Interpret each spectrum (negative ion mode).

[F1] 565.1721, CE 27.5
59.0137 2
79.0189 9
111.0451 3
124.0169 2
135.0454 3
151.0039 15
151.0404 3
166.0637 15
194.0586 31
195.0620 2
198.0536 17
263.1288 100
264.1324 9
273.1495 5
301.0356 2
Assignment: No annotation.

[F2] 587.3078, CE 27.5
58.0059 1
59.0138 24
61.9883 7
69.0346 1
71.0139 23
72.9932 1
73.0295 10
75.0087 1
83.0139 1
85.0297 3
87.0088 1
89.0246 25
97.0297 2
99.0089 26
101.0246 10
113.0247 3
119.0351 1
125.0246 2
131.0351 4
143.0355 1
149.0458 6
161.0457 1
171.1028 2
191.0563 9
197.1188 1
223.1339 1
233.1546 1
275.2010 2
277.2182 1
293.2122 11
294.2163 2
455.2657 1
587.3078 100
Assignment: Composition C29H47O12-; not identified further.
Peak assignments: 59.0138 = C2H3O2-; 69.0346 = C4H5O-; 71.0139 = C3H3O2-; 72.9932 = C2HO3-; 73.0295 = C3H5O2-; 85.0297 = C4H5O2-; 89.0246 = C3H5O3-; 97.0297 = C5H5O2-; 99.0089 = C4H3O3-; 101.0246 = C4H5O3-; 113.0247 = C5H5O3-; 125.0246 = C6H5O3-; 131.0351 = C5H7O4-; 149.0458 = C5H9O5-; 171.1028 = C9H15O3-; 191.0563 = C7H11O6-; 197.1188 = C11H17O3-; 275.2010 = C18H27O2-; 293.2122 = C18H29O3-; 455.2657 = C24H39O8-; 587.3078 = C29H47O12- precursor

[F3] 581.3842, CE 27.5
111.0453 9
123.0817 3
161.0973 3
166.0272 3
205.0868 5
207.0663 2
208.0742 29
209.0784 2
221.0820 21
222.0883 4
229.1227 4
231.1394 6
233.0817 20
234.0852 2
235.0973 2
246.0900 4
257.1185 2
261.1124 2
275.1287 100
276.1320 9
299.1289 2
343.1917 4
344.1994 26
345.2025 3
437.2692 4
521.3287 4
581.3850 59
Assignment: Ion formula probably C36H53O6-.
Peak assignments: 111.0453 = C6H7O2-; 205.0868 = C12H13O3-; 208.0742 = C11H12O4-•; 221.0820 = C12H13O4-; 229.1227 = C15H17O2-; 231.1394 = C15H19O2-; 233.0817 = C13H13O4-; 275.1287 = C16H19O4-; 344.1994 = C21H28O4-•; 437.2692 = C28H37O4-; 581.3850 = C36H53O6- precursor

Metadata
Species named by the depositors: Hypericum longistylum
MS platform: Q Exactive
Data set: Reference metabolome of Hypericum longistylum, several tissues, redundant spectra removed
